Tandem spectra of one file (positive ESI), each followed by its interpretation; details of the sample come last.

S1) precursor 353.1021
131.049 63 C9H7O+
135.044 999 C8H7O2+
136.047 41
145.028 44 C9H5O2+
147.044 40 C9H7O2+
149.023 32 C8H5O3+
159.044 46 C10H7O2+ (C10H10O4 lost)
160.052 241 C10H8O2+•
161.060 154 C10H9O2+ (C10H8O4 lost)
163.039 144 C9H7O3+ (C11H10O3 lost)
173.060 59 C11H9O2+ (C9H8O4 lost)
175.039 239 C10H7O3+ (C10H10O3 lost)
185.060 92 C12H9O2+ (C8H8O4 lost)
187.039 52
203.070 214
213.054 49
219.080 196 C16H11O+ (C4H6O5 lost)
247.075 203 C17H11O2+ (C3H6O4 lost)
249.091 91 C17H13O2+ (C3H4O4 lost)
259.075 66 C18H11O2+ (C2H6O4 lost)
275.070 176 C18H11O3+ (C2H6O3 lost)
277.086 264 C18H13O3+ (C2H4O3 lost)
278.088 33
287.070 54 C19H11O3+ (CH6O3 lost)
305.081 205 C19H13O4+ (CH4O2 lost)
306.086 61
307.096 41
317.081 183 C20H13O4+ (2 H2O lost)
335.091 39
Which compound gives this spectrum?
[M+H]+ of C20H16O6. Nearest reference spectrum Savinin, O=C1OCC(Cc2ccc3c(c2)OCO3)C1=Cc1ccc2c(c1)OCO2; the fit is partial, so an isomer is as likely. (Furanoid lignans). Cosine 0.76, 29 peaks. RT = 279 s

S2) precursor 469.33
63.926 377
81.070 400 C6H9+
93.070 245 C7H9+
95.086 750 C7H11+
105.070 321 C8H9+
107.086 630 C8H11+
109.102 556 C8H13+
119.086 724 C9H11+
121.101 999
123.117 289
133.101 608
135.117 561
139.112 347 C9H15O+
145.101 414
147.117 444
149.133 283
159.117 392
161.096 231 C11H13O+
161.133 478
163.148 248
173.132 463
175.148 941
185.132 244
187.148 728 C14H19+
189.164 706 C14H21+
199.148 347 C15H19+
201.164 363
205.159 289
213.164 230
215.143 262 C15H19O+
217.158 321 C15H21O+
233.153 278
405.317 272
423.328 445 C29H43O2+ (CH2O2 lost)
451.327 280
469.335 750 precursor
Annotation?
Level 3: C30H44O4 | [M+H]+ | CC1(C(=O)O)CCC2(C)CCC3(C)C(=C2C1)CC(=O)C1C2(C)CCC(=O)C(C)(C)C2CCC13C or isomer. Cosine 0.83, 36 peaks. RT = 291 s

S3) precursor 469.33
69.070 347 C5H9+
81.070 457 C6H9+
93.070 310 C7H9+
95.086 892 C7H11+
105.070 279 C8H9+
107.086 861 C8H11+
109.102 555 C8H13+
119.086 806 C9H11+
121.101 999
123.117 409
133.101 715
135.080 292 C9H11O+
135.117 632
145.101 517
147.117 582
149.096 260 C10H13O+
149.132 406
157.101 282 C12H13+
159.117 730
161.133 539
163.148 265
171.117 405 C13H15+
173.133 580
175.148 674
185.133 382
187.148 681 C14H19+
189.164 510 C14H21+
199.149 415 C15H19+
201.164 451
203.143 332
205.159 289
213.164 282
215.145 263
217.159 291 C15H21O+
405.319 258
451.326 439
Identity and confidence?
C30H44O4, [M+H]+: C1C2=C3CC(=O)C4C5(C)CCC(=O)C(C)(C)C5CCC4(C)C3(C)CCC2(C)CCC1(C)C(=O)O or an isomer (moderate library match). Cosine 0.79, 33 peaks. RT = 288 s

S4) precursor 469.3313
64.882 391
81.070 500 C6H9+
93.071 409 C7H9+
95.086 944 C7H11+
105.070 428 C8H9+
107.086 804 C8H11+
109.101 701 C8H13+
119.086 999 C9H11+
121.101 913
123.117 400
133.101 986
135.117 750
145.101 592
147.117 543
149.096 366 C10H13O+
149.133 516
159.117 770
161.096 639 C11H13O+
161.132 563
171.116 382 C13H15+
173.133 675
175.148 740
185.132 485
187.148 789 C14H19+
189.164 993 C14H21+
199.148 481 C15H19+
201.164 542
203.143 399
205.159 354
213.164 356
215.143 466 C15H19O+
217.159 679 C15H21O+
405.317 432
433.313 359
451.323 888 C30H43O3+ (H2O lost)
469.337 390 precursor
What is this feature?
Level 3: C30H44O4 | [M+H]+ | CC1(C(=O)O)CCC2(C)CCC3(C)C(=C2C1)CC(=O)C1C2(C)CCC(=O)C(C)(C)C2CCC13C or isomer. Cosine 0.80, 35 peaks. RT = 278 s

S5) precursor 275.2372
55.055 112
67.055 182
69.070 159
81.070 492 C6H9+ (C13H22O lost)
83.086 142
91.055 160 C7H7+ (C12H24O lost)
93.070 351 C7H9+ (C12H22O lost)
95.086 839 C7H11+ (C12H20O lost)
97.101 99 C7H13+ (C12H18O lost)
105.070 358 C8H9+ (C11H22O lost)
107.086 519 C8H11+ (C11H20O lost)
109.102 987 C8H13+ (C11H18O lost)
111.081 96
119.086 394 C9H11+ (C10H20O lost)
121.101 679
123.117 400
131.085 146 C10H11+ (C9H20O lost)
133.101 400
135.117 999
137.133 130 C10H17+ (C9H14O lost)
145.101 177
147.117 485
149.132 520
159.117 228
161.132 408
163.148 448
165.128 127 C11H17O+ (C8H14 lost)
173.133 190
175.148 156
179.143 124 C12H19O+ (C7H12 lost)
187.148 229 C14H19+ (C5H12O lost)
191.143 118
201.164 209 C15H21+ (C4H10O lost)
215.179 121
257.226 583 C19H29+ (H2O lost)
275.237 697 precursor
What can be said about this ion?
[M+H-H2O]+ of 14-(hydroxymethyl)-5,9-dimethyltetracyclo[11.2.1.0,.0,]hexadecan-5-ol (C19H32O2); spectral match. CC1(O)CCCC2(C)C1CCC13CC(CO)C(CCC12)C3. Compound class: Lipids and lipid-like molecules / Prenol lipids. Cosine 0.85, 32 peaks. RT = 277 s

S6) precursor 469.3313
69.070 194 C5H9+
81.070 411 C6H9+
83.086 196
93.070 243 C7H9+
95.086 999 C7H11+
105.070 220 C8H9+
107.086 633 C8H11+
109.102 665 C8H13+
119.086 660 C9H11+
121.101 805
123.117 331
133.101 551
135.117 615
145.101 373
147.117 463
149.133 288
157.101 245 C12H13+
159.117 453
161.133 454
163.149 245
171.117 233 C13H15+
173.133 395
175.149 411
177.164 186 C13H21+
185.132 237
187.148 442 C14H19+
189.164 511 C14H21+
199.148 335 C15H19+
201.164 301
203.143 258
203.179 179
205.159 200
207.175 241
217.158 215 C15H21O+
245.154 376
469.335 222 precursor
Which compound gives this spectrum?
C30H44O4, [M+H]+: CC1(C(=O)O)CCC2(C)CCC3(C)C(=C2C1)CC(=O)C1C2(C)CCC(=O)C(C)(C)C2CCC13C or an isomer (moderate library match). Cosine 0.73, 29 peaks. RT = 289 s

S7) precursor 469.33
69.071 237 C5H9+
81.070 500 C6H9+
83.086 225
93.070 429 C7H9+
95.086 783 C7H11+
105.070 252 C8H9+
107.086 545 C8H11+
109.101 637 C8H13+
119.086 715 C9H11+
121.101 999
123.117 324
133.101 751
135.117 575
145.101 467
147.117 560
149.133 366
159.117 485
161.132 399
163.148 241
173.133 445
175.148 559
185.133 324
187.148 467 C14H19+
189.128 227
189.164 602 C14H21+
199.149 342 C15H19+
201.164 306
203.144 301
205.159 345
215.143 315 C15H19O+
217.158 283 C15H21O+
227.180 227
233.154 246
405.320 308
423.330 270
451.325 606
What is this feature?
[M+H]+ of C30H44O4; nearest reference CC1(C(=O)O)CCC2(C)CCC3(C)C(=C2C1)CC(=O)C1C2(C)CCC(=O)C(C)(C)C2CCC13C, or a close isomer. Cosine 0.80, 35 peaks. RT = 274 s

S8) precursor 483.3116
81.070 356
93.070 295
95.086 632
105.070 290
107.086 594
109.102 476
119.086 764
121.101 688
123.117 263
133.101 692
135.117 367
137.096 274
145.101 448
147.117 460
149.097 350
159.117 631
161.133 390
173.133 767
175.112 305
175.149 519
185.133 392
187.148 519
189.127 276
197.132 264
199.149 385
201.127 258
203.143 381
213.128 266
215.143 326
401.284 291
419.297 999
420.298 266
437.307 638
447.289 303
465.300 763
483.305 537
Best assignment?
Not annotated. RT = 288 s

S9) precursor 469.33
63.991 274
81.070 201 C6H9+
93.070 172 C7H9+
95.086 383 C7H11+
105.070 138 C8H9+
107.086 333 C8H11+
109.102 317 C8H13+
119.086 379 C9H11+
121.101 449
123.117 170
133.101 494
135.117 500
145.101 226
147.117 281
149.133 315
159.117 272
161.097 154 C11H13O+
161.133 253
171.117 133 C13H15+
173.133 341
175.112 124 C12H15O+
175.148 358
187.148 359 C14H19+
189.164 410 C14H21+
199.148 184 C15H19+
201.164 207
203.143 125
203.180 127
213.164 165
215.143 318 C15H19O+
217.159 144 C15H21O+
387.305 117
405.317 275
433.311 257
451.321 999 C30H43O3+ (H2O lost)
452.324 189
Best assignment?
C30H44O4, [M+H]+: CC1(C(=O)O)CCC2(C)CCC3(C)C(=C2C1)CC(=O)C1C2(C)CCC(=O)C(C)(C)C2CCC13C or an isomer (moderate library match). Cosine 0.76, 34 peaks. RT = 281 s

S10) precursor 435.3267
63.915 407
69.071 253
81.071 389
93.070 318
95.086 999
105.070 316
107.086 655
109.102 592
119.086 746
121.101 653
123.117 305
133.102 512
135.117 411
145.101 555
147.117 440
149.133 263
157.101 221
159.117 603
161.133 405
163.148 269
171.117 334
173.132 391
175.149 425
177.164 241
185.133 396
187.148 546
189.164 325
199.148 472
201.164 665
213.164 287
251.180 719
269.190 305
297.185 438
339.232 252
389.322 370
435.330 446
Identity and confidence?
No annotation. RT = 287 s

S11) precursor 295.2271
55.055 273 C4H7+
57.071 131 C4H9+
63.918 366
67.055 942 C5H7+
69.070 376 C5H9+
71.086 122 C5H11+
79.055 330 C6H7+
81.070 999 C6H9+
83.086 484 C6H11+
85.065 172
91.055 117 C7H7+
93.070 513 C7H9+
95.086 984 C7H11+
97.065 132 C6H9O+ (C12H22O2 lost)
97.102 460 C7H13+ (C11H18O3 lost)
99.081 140 C6H11O+ (C12H20O2 lost)
105.070 95 C8H9+ (C10H22O3 lost)
107.086 399 C8H11+ (C10H20O3 lost)
109.101 749 C8H13+ (C10H18O3 lost)
111.081 160
113.097 59 C7H13O+ (C11H18O2 lost)
119.086 164 C9H11+ (C9H20O3 lost)
121.101 767
123.117 270
125.096 113 C8H13O+ (C10H18O2 lost)
133.101 239
135.117 735
137.096 51 C9H13O+ (C9H18O2 lost)
139.112 216
147.116 183
149.132 185
153.128 49 C10H17O+ (C8H14O2 lost)
161.133 125
217.196 130
235.206 130
253.216 131
What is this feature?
Tentative: FA 18:3;O (C18H30O3, [M+H]+). Compound class: fatty acid. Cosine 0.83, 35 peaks. RT = 281 s

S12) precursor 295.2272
55.019 309
55.055 375 C4H7+
57.071 142 C4H9+
67.055 677 C5H7+
69.071 635 C5H9+
71.050 135 C4H7O+
71.086 143 C5H11+
79.055 354 C6H7+
81.071 865 C6H9+
83.086 584 C6H11+
91.055 306 C7H7+
93.070 733 C7H9+
95.050 158 C6H7O+
95.086 999 C7H11+
97.065 351 C6H9O+ (C12H22O2 lost)
97.102 317 C7H13+ (C11H18O3 lost)
99.081 184 C6H11O+ (C12H20O2 lost)
105.070 272 C8H9+ (C10H22O3 lost)
107.086 564 C8H11+ (C10H20O3 lost)
109.102 599 C8H13+ (C10H18O3 lost)
111.081 573
119.086 401 C9H11+ (C9H20O3 lost)
121.101 547
123.081 163 C8H11O+ (C10H20O2 lost)
123.117 147
125.096 181 C8H13O+ (C10H18O2 lost)
133.102 366
135.117 343
137.096 309 C9H13O+ (C9H18O2 lost)
139.112 165
147.117 345
149.133 195
151.112 308 C10H15O+ (C8H16O2 lost)
161.133 157
165.127 274 C11H17O+ (C7H14O2 lost)
277.217 228 C18H29O2+ (H2O lost)
What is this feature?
FA 18:3;O, C18H30O3, [M+H]+ (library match). Compound class: fatty acid. RT = 274 s

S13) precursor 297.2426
55.055 156 C4H7+
57.071 84 C4H9+
67.055 634 C5H7+
69.071 436 C5H9+
71.050 114 C4H7O+
79.055 205 C6H7+
81.070 949 C6H9+
83.050 67 C5H7O+
83.086 276 C6H11+
85.065 109 C5H9O+
91.055 61 C7H7+
93.070 381 C7H9+
95.086 999 C7H11+
97.065 133 C6H9O+
97.102 189 C7H13+
105.070 88 C8H9+ (C10H24O3 lost)
107.086 331 C8H11+ (C10H22O3 lost)
109.101 659 C8H13+ (C10H20O3 lost)
111.081 71 C7H11O+ (C11H22O2 lost)
119.086 153 C9H11+ (C9H22O3 lost)
121.101 510
123.117 292
131.086 98 C10H11+ (C8H22O3 lost)
133.101 182
135.117 360
137.132 98 C10H17+ (C8H16O3 lost)
139.112 139 C9H15O+ (C9H18O2 lost)
145.101 80
147.117 137
149.132 177
159.117 92
161.132 159
173.132 106
243.210 102 C18H27+ (3 H2O lost)
261.221 302 C18H29O+ (2 H2O lost)
279.232 185 C18H31O2+ (H2O lost)
Best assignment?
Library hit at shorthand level: FA 18:2;O | C18H32O3 | [M+H]+. Class: fatty acid. RT = 273 s

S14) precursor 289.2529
67.055 211 C5H7+
69.071 230 C5H9+
81.070 762 C6H9+
83.086 176 C6H11+
93.070 397 C7H9+ (C13H24O lost)
95.086 913 C7H11+ (C13H22O lost)
97.102 132 C7H13+ (C13H20O lost)
105.070 228 C8H9+ (C12H24O lost)
107.086 756 C8H11+ (C12H22O lost)
109.102 831 C8H13+ (C12H20O lost)
111.081 223
119.086 305 C9H11+ (C11H22O lost)
121.101 845
123.117 559
131.086 116 C10H11+ (C10H22O lost)
133.101 337
135.117 999
137.133 215 C10H17+ (C10H16O lost)
145.101 149
147.117 354
149.133 707
159.117 189
161.133 386
163.148 677
165.127 138
173.133 220
175.148 399
177.164 115 C13H21+ (C7H12O lost)
187.148 190 C14H19+ (C6H14O lost)
189.164 246 C14H21+ (C6H12O lost)
201.164 139 C15H21+ (C5H12O lost)
215.179 132 C16H23+ (C4H10O lost)
243.211 456 C18H27+ (C2H6O lost)
245.227 233 C18H29+ (C2H4O lost)
271.242 173 C20H31+ (H2O lost)
289.253 441 precursor
Annotation?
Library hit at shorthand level: FA 20:3 | C20H34O2 | [M+H-H2O]+. Belongs to fatty acid. RT = 288 s

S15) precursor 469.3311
69.070 174 C5H9+
81.070 535 C6H9+
83.086 175
93.070 166 C7H9+
95.086 999 C7H11+
105.070 162 C8H9+
107.086 378 C8H11+
109.101 574 C8H13+
119.086 457 C9H11+
121.101 415
123.117 455
133.101 448
135.117 441
137.132 501
145.101 230
147.117 284
149.132 277
157.101 140 C12H13+
159.117 252
161.133 226
171.117 215 C13H15+
173.133 386
175.148 348
185.132 144
187.148 328 C14H19+
189.164 355 C14H21+
199.148 205 C15H19+
201.164 258
203.143 153
205.159 155
213.164 147
215.143 230 C15H19O+
217.158 142 C15H21O+
451.321 316 C30H43O3+ (H2O lost)
452.325 303
453.339 167
Annotation?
[M+H]+ of C30H44O4; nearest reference CC1(C(=O)O)CCC2(C)CCC3(C)C(=C2C1)CC(=O)C1C2(C)CCC(=O)C(C)(C)C2CCC13C, or a close isomer. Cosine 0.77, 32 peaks. RT = 280 s

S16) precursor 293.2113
55.018 183 C3H3O+
55.055 350 C4H7+
67.055 506 C5H7+
69.071 445 C5H9+
79.055 391 C6H7+
81.070 999 C6H9+
83.086 364 C6H11+
91.055 267 C7H7+
93.070 484 C7H9+
95.050 405 C6H7O+ (C12H22O2 lost)
95.086 781 C7H11+ (C11H18O3 lost)
97.065 195 C6H9O+ (C12H20O2 lost)
97.102 171 C7H13+ (C11H16O3 lost)
105.070 500 C8H9+ (C10H20O3 lost)
107.049 192 C7H7O+ (C11H22O2 lost)
107.086 659 C8H11+ (C10H18O3 lost)
109.065 375 C7H9O+ (C11H20O2 lost)
109.102 490 C8H13+ (C10H16O3 lost)
111.081 190
119.086 450 C9H11+ (C9H18O3 lost)
121.101 394
123.080 273 C8H11O+ (C10H18O2 lost)
123.117 169
131.085 284 C10H11+ (C8H18O3 lost)
133.101 414
135.080 182 C9H11O+ (C9H18O2 lost)
135.117 263
137.096 281 C9H13O+ (C9H16O2 lost)
145.101 297
147.117 251
149.096 509 C10H13O+ (C8H16O2 lost)
151.112 237 C10H15O+ (C8H14O2 lost)
159.117 244
163.111 219 C11H15O+ (C7H14O2 lost)
275.200 416 C18H27O2+ (H2O lost)
293.212 190 precursor
What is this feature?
C18H30O4, seen as [M+H-H2O]+: FA 18:3;O2. Class: fatty acid. RT = 279 s

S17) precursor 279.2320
55.055 58 C4H7+
57.070 105 C4H9+
67.055 201 C5H7+
69.070 169 C5H9+
79.055 51 C6H7+
81.070 325 C6H9+ (C12H22O2 lost)
83.086 71 C6H11+ (C12H20O2 lost)
93.070 151 C7H9+ (C11H22O2 lost)
95.086 999 C7H11+ (C11H20O2 lost)
96.089 63
105.070 77 C8H9+ (C10H22O2 lost)
107.086 170 C8H11+ (C10H20O2 lost)
109.101 175 C8H13+ (C10H18O2 lost)
119.086 101 C9H11+ (C9H20O2 lost)
121.101 262
123.117 129
131.086 49 C10H11+ (C8H20O2 lost)
133.101 132
135.117 128
145.101 72
147.116 89
149.023 277
149.133 106
159.117 65
173.132 98
187.148 52
209.153 117
243.211 60
261.221 78 C18H29O+ (H2O lost)
Annotation?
FA 18:2;O, C18H32O3, [M+H-H2O]+ (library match). Compound class: fatty acid. RT = 278 s

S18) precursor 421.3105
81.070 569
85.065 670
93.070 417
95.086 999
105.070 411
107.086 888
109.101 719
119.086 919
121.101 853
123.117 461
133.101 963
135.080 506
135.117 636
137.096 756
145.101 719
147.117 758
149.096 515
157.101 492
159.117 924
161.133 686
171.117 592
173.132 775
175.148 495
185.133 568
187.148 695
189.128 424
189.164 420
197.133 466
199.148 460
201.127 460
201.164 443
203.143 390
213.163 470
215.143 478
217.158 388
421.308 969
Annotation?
No annotation. RT = 283 s

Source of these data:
Sample origin: Euphorbiaceae
Mass spectrometer: Q-Exactive Plus
Preparation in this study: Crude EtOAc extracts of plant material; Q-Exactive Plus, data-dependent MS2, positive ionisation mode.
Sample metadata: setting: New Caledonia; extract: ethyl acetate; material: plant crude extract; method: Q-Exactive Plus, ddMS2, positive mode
Project: New Caledonian Euphorbiaceae part1
Keywords: euphorbiaceae, new-caledonia
